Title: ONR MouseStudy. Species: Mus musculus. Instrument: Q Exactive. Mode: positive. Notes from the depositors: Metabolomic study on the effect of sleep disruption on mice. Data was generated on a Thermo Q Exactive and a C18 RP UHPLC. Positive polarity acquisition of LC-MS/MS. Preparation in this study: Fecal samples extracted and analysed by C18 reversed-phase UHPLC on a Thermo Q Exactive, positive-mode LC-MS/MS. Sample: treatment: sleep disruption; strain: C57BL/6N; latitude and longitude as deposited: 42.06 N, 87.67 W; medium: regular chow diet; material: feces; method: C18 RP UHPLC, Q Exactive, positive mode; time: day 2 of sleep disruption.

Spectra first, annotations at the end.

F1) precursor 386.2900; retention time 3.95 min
85.0287	100	C4H5O2+
386.2912	96	C21H40NO5+ precursor
295.2268	41	C18H31O3+
277.2162	32	C18H29O2+
95.0856	29	C7H11+
81.0701	26	C6H9+
369.2792	25
109.1013	24	C8H13+
60.0814	20	C3H10N+
189.1637	18	C14H21+
72.0812	17	C4H10N+
367.3245	17
69.0703	16	C5H9+
121.1014	16	C9H13+
67.0547	14	C5H7+
133.1015	14	C10H13+
119.0855	14	C9H11+
145.1013	13	C11H13+
F2) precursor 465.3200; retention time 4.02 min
287.2004	100	C19H27O2+
269.1900	82
305.2108	76	C19H29O3+
251.1797	37	C19H23+
447.3101	30	C27H43O5+
465.3266	24	C27H45O6+ precursor
288.2032	22
289.2163	21	C19H29O2+
270.1946	19
306.2139	18
85.0650	15	C5H9O+
159.1173	14	C12H15+
113.0599	14	C6H9O2+
95.0856	12	C7H11+
448.3130	11
271.2066	10	C19H27O+
145.1011	10	C11H13+
126.0220	9
F3) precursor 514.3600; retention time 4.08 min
131.0704	100	C6H11O3+
59.0497	82	C3H7O+
103.0756	15	C5H11O2+
84.0809	10
514.3523	10
117.0908	9	C6H13O2+
81.0702	8	C6H9+
189.1120	8	C9H17O4+
109.1013	7	C8H13+
95.0856	7	C7H11+
93.0702	4	C7H9+
159.1171	4	C12H15+
132.0736	4
86.0966	4
121.1010	3
145.1013	3
151.1119	3
F4) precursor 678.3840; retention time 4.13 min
149.0965	100	C10H13O+
439.3217	61	C29H43O3+
485.3264	51	C30H45O5+
175.1492	37	C13H19+
421.3107	36	C29H41O2+
109.1013	34	C8H13+
643.3470	32	C36H51O10+
217.1593	26	C15H21O+
135.1172	19	C10H15+
467.3178	18	C30H43O4+
161.1325	17	C12H17+
159.1173	16	C12H15+
486.3314	16
119.0854	15	C9H11+
95.0854	14	C7H11+
107.0857	9	C8H11+
147.1170	9	C11H15+
440.3227	9
F5) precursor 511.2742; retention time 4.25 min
351.1632	100	C19H27O4S+
253.1950	77	C19H25+
109.1013	39	C8H13+
165.0909	38	C10H13O2+
159.1169	34	C12H15+
157.1015	32	C12H13+
95.0858	30	C7H11+
121.1012	28	C9H13+
493.2617	25	C27H41O6S+
81.0704	23	C6H9+
123.1169	23	C9H15+
133.1012	23	C10H13+
67.0546	22	C5H7+
147.1169	22	C11H15+
352.1665	20
85.0650	19	C5H9O+
254.1994	19
107.0857	18	C8H11+
F6) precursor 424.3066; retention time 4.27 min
371.2588	100	C24H35O3+
389.2685	76	C24H37O4+
353.2482	58	C24H33O2+
95.0856	32	C7H11+
372.2610	27
335.2365	25	C24H31O+
135.1169	21	C10H15+
81.0701	21	C6H9+
390.2728	21
109.1013	20	C8H13+
147.1170	19	C11H15+
133.1015	19	C10H13+
107.0856	18	C8H11+
354.2507	18
159.1172	16	C12H15+
173.1325	16
105.0700	15	C8H9+
145.1017	15	C11H13+
F7) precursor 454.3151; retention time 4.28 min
85.0286	100	C4H5O2+
454.3165	81	C25H44NO6+ precursor
95.0856	37	C7H11+
159.1171	36	C12H15+
145.1014	31	C11H13+
121.1013	29	C9H13+
187.1484	28	C14H19+
133.1013	27	C10H13+
81.0702	26	C6H9+
60.0813	26	C3H10N+
109.1012	24	C8H13+
173.1327	24	C13H17+
119.0857	24	C9H11+
93.0701	23	C7H9+
107.0857	23	C8H11+
147.1170	21	C11H15+
189.1642	18	C14H21+
201.1640	16	C15H21+
F8) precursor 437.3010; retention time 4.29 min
276.1955	100	C17H26NO2+
204.1749	79	C14H22N+
267.2067	68	C15H27N2O2+
437.3005	62	C24H41N2O5+ precursor
339.2283	62	C18H31N2O4+
321.2170	25	C18H29N2O3+
277.1975	18
125.0961	16	C8H13O+
97.1013	15	C7H13+
71.0859	15	C5H11+
340.2320	14
258.1852	13	C17H24NO+
84.0810	13	C5H10N+
268.2101	11
99.0806	10	C6H11O+
419.2913	10	C24H39N2O4+
275.2120	10	C17H27N2O+
205.1784	9
F9) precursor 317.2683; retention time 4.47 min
97.1013	100	C7H13+
83.0857	93	C6H11+
69.0703	80	C5H9+
95.0856	55	C7H11+
81.0701	52	C6H9+
180.1021	52
263.2369	50	C18H31O+
111.1169	44	C8H15+
109.1013	40	C8H13+
245.2267	36
121.1013	35	C9H13+
281.2473	31	C18H33O2+
55.0548	31	C4H7+
135.1169	27	C10H15+
149.1326	26	C11H17+
57.0704	26	C4H9+
67.0547	24	C5H7+
133.1012	24	C10H13+
F10) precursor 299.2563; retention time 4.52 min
97.1012	100	C7H13+
121.1013	100	C9H13+
83.0858	99	C6H11+
69.0703	93	C5H9+
81.0701	89	C6H9+
95.0855	79	C7H11+
109.1014	57	C8H13+
249.1844	50
93.0700	49	C7H9+
67.0546	46	C5H7+
55.0549	44	C4H7+
107.0857	42	C8H11+
135.1170	42	C10H15+
225.1330	37
111.1167	34	C8H15+
119.0860	32	C9H11+
89.0598	29
133.1011	28	C10H13+
F11) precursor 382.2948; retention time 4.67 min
85.0286	100	C4H5O2+
382.2952	99	C22H40NO4+ precursor
69.0703	66	C5H9+
60.0813	26	C3H10N+
109.1013	23	C8H13+
123.1169	21	C9H15+
83.0857	8	C6H11+
81.0702	8	C6H9+
97.1013	7	C7H13+
95.0857	6	C7H11+
153.1275	6	C10H17O+
144.1021	6	C7H14NO2+
203.1793	5	C15H23+
255.1588	5	C14H23O4+
139.1118	5	C9H15O+
241.1434	4	C13H21O4+
147.1168	4
86.0318	4
F12) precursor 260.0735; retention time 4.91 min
245.0507	100	C13H11NO2S+•
260.0737	86	C14H14NO2S+ precursor
228.0481	81	C13H10NOS+
246.0536	16
229.0521	14
194.0604	5	C13H8NO+
57.0704	5	C4H9+
95.0856	4
F13) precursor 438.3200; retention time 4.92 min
438.3214	100	C25H44NO5+ precursor
95.0856	94	C7H11+
109.1013	62	C8H13+
81.0701	59	C6H9+
107.0856	53	C8H11+
121.1013	51	C9H13+
140.0342	50	C6H6NO3+
133.1012	46	C10H13+
161.1326	46	C12H17+
147.1169	46	C11H15+
119.0857	45	C9H11+
159.1172	45	C12H15+
135.1169	44	C10H15+
93.0700	40	C7H9+
173.1326	31	C13H17+
105.0701	31	C8H9+
201.1643	31	C15H21+
145.1014	30	C11H13+
F14) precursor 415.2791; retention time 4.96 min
415.2811	100	C24H40NaO4+ precursor
357.2788	26	C24H37O2+
119.0856	23	C9H11+
95.0856	9	C7H11+
81.0701	8	C6H9+
109.1012	7	C8H13+
107.0855	5	C8H11+
135.1166	5	C10H15+
215.1796	5	C16H23+
161.1328	5	C12H17+
355.2643	5	C24H35O2+
147.1169	4	C11H15+
121.1011	4	C9H13+
339.2679	4
123.1171	3	C9H15+
133.1008	3	C10H13+
105.0698	3	C8H9+
69.0703	3	C5H9+
F15) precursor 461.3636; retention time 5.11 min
177.1641	100	C13H21+
95.0856	77	C7H11+
121.1012	62	C9H13+
189.1638	61	C14H21+
109.1012	59	C8H13+
367.3001	58
173.1326	57	C13H17+
159.1171	57	C12H15+
175.1486	51	C13H19+
147.1170	51	C11H15+
81.0701	49	C6H9+
107.0856	47	C8H11+
407.3314	45	C29H43O+
133.1013	45	C10H13+
443.3533	45	C29H47O3+
119.0856	44	C9H11+
149.1328	44	C11H17+
201.1641	41	C15H21+
F16) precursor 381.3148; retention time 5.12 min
149.1326	100	C11H17+
95.0856	50	C7H11+
161.1327	48	C12H17+
81.0701	41	C6H9+
121.1012	36	C9H13+
107.0855	34	C8H11+
363.3062	33	C27H39+
163.1486	31	C12H19+
145.0430	29
175.1482	28	C13H19+
219.1751	28	C15H23O+
147.1167	28	C11H15+
129.0481	28
119.0860	27	C9H11+
135.1166	27	C10H15+
159.1171	24	C12H15+
133.1012	24	C10H13+
109.1013	24	C8H13+
F17) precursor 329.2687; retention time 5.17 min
95.0856	100	C7H11+
81.0701	96	C6H9+
279.2316	84	C18H31O2+
109.1013	70	C8H13+
67.0547	50
123.1169	39	C9H15+
261.2212	33	C18H29O+
121.1012	33	C9H13+
135.1169	24	C10H15+
69.0703	23
93.0701	21	C7H9+
107.0856	20	C8H11+
161.1327	19	C12H17+
147.1170	19	C11H15+
280.2350	18
83.0857	18	C6H11+
133.1013	16	C10H13+
243.2107	16	C18H27+
F18) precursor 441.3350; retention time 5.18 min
95.0856	100	C7H11+
123.0805	93	C8H11O+
109.1013	84	C8H13+
121.1013	65	C9H13+
119.0856	65	C9H11+
107.0856	64	C8H11+
111.0805	64	C7H11O+
133.1012	63	C10H13+
161.1327	57	C12H17+
81.0701	51	C6H9+
135.1169	50	C10H15+
147.1169	46	C11H15+
177.1641	45
159.1172	44	C12H15+
189.1642	44	C14H21+
441.3325	42	C29H45O3+ precursor
149.1325	42	C11H17+
201.1638	40	C15H21+
F19) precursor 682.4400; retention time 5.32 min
85.0287	100	C4H5O2+
91.0392	76	C3H7O3+
145.0497	51	C6H9O4+
95.0856	48	C7H11+
61.0289	45	C2H5O2+
127.0392	45	C6H7O3+
97.0285	41	C5H5O2+
163.0607	40	C6H11O5+
81.0702	36	C6H9+
97.1011	29	C7H13+
109.1015	25	C8H13+
83.0857	22	C6H11+
73.0289	22	C3H5O2+
57.0341	18	C3H5O+
69.0704	18	C5H9+
75.0444	17	C3H7O2+
67.0547	16	C5H7+
59.0497	15	C3H7O+
F20) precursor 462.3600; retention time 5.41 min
151.0756	100	C9H11O2+
165.0913	77	C10H13O2+
191.1069	45	C12H15O2+
205.1224	31	C13H17O2+
95.0857	27	C7H11+
81.0702	23	C6H9+
165.0550	21	C9H9O3+
109.1013	21	C8H13+
69.0703	17	C5H9+
135.1170	14	C10H15+
107.0855	14	C8H11+
123.1168	13	C9H15+
59.0496	13	C3H7O+
152.0793	12
121.1010	12	C9H13+
166.0945	11
177.0912	11	C11H13O2+
149.1328	11	C11H17+
F21) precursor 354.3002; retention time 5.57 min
277.2157	100	C18H29O2+
100.0758	38	C5H10NO+
308.8994	38
103.0754	31	C5H11O2+
81.0700	24	C6H9+
95.0857	23	C7H11+
83.0856	22	C6H11+
278.2191	20
97.1011	20	C7H13+
309.2414	18	C19H33O3+
117.1023	17
69.0703	17	C5H9+
107.0857	17	C8H11+
151.1118	16	C10H15O+
123.1169	16	C9H15+
86.0964	16	C5H12N+
93.0698	15	C7H9+
109.1012	15	C8H13+
F22) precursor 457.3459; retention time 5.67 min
104.0529	100	C4H10NS+
56.0500	22	C3H6N+
116.1071	10	C6H14NO+
314.2505	6	C18H36NOS+
61.0111	5	C2H5S+
342.2469	4	C19H36NO2S+
105.0567	3
F23) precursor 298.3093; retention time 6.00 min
298.3100	100	C19H40NO+ precursor
57.0705	14	C4H9+
71.0859	11	C5H11+
91.9268	5
85.1014	5	C6H13+
233.9001	4
215.9813	4
161.9695	3
139.0423	2
62.0572	2

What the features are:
F1 (386.2900): Fragments are those of a acylcarnitine. Mass fits CAR 14:1;O, C21H39NO5, as [M+H]+.
F2 (465.3200): Ion C27H45O6+, likely [M+H]+ of C27H44O6; structure open.
Candidates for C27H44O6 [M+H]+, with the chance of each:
atroviolacegenin, CC1C2C(CC3C4CC(O)C5CC(O)C(O)CC5(C)C4CCC32C)OC12CCC(CO)CO2 0.10
something else 0.90
F3 (514.3600): Ion C24H52NO10+, likely [M+NH4]+ of C24H48O10; structure open. Confidence 0.94.
Candidates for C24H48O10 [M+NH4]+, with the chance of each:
CC(O)COC(C)COC(C)COC(C)COC(C)COC(C)COC(C)COC(C)C(=O)O (in silico) 0.16
CC(O)COC(C)COC(C)COC(C)C(=O)OC(C)COC(C)COC(C)COC(C)CO 0.08
CC(O)COC(C)COC(C)COC(C)COC(C)COC(C)COC(C)COCCC(=O)O 0.04
something else 0.72
F4 (678.3840): Ion C36H56NO11+, likely [M+NH4]+ of C36H52O11; structure open.
F5 (511.2742): Ion C27H43O7S+, likely [M+H]+ of C27H42O7S; structure open. Class: Steroids and steroid derivatives.
F6 (424.3066): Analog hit: ChenoDeoxyCholic acid | CC(CCC(=O)O)C1CCC2C3C(O)CC4CC(O)CCC4(C)C3CCC12C | [M+NH4]+ | delta +13.9793 | +O -H2. Formula C24H38O5, [M+NH4]+. Treat the relationship as a lead only.
F7 (454.3151): Level 3: CAR 18:3;O2 | C25H43NO6 | [M+H]+. The places of the oxygens and of any double bond are not determined.
F8 (437.3010): Tentative composition C24H41N2O5+.
F9 (317.2683): Level 3: related to FA 18:1;O2, with +H2 (+2.0157 Da). Ion C18H37O4+, neutral C18H36O4. The formula is firmer than the structure.
F10 (299.2563): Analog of FA 18:2; mass difference +18.0106, +H2O. That gives C18H35O3+. The formula is firmer than the structure.
F11 (382.2948): CAR 15:2, C22H39NO4, [M+H]+; acylcarnitine by its class-specific fragments. Double-bond position and branching are not determined.
F12 (260.0735): Ion C14H14NO2S+, likely [M+H]+ of C14H13NO2S; structure open.
F13 (438.3200): Level 4: C25H43NO5 | [M+H]+.
F14 (415.2791): Ion formula C24H40NaO4+; adduct and structure open. Class: Steroids and steroid derivatives.
F15 (461.3636): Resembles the [M+H-H2O]+ spectrum of Panaxatriol (CC1(C)CCCC(C)(C2CCC3(C)C2C(O)CC2C4(C)CCC(O)C(C)(C)C4C(O)CC23C)O1, m/z 459.3833); the precursor differs by +O -CH2. Ion formula C29H49O4+. The scaffold is a hypothesis.
F16 (381.3148): Ion formula C27H41O+; adduct and structure open.
F17 (329.2687): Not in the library, but it fragments like 8-hydroxy-8-(3-octyloxiran-2-yl)octanoic acid (CCCCCCCCC1OC1C(O)CCCCCCC(=O)O) offset by +14.0157 = +CH2. Ion C19H37O4+, neutral C19H36O4. Likely change: one more CH2 (methylated form or homolog). Treat the relationship as a lead only.
F18 (441.3350): Level 3: related to the [M+H]+ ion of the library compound, CC(=CCCC(C)C1CCC2(C)C3=CCC4C(C)(C)C(=O)CCC4(C)C3CCC12C)C(=O)O, with -CH2 (-14.0157 Da). So [M+H]+ of C29H44O3. Reads as one CH2 fewer (demethylated form or lower homolog). The scaffold is a hypothesis.
F19 (682.4400): Ion C33H64NO13+, likely [M+NH4]+ of C33H60O13; structure open. Confidence 0.91.
F20 (462.3600): Ion C28H48NO4+, likely [M+NH4]+ of C28H44O4; structure open. Class: Prenol lipids.
F21 (354.3002): Ion formula C21H40NO3+; adduct and structure open.
F22 (457.3459): Ion C25H49N2O3S+, likely [M+H]+ of C25H48N2O3S; structure open.
F23 (298.3093): Ion formula C19H40NO+; adduct and structure open. Confidence 1.00.
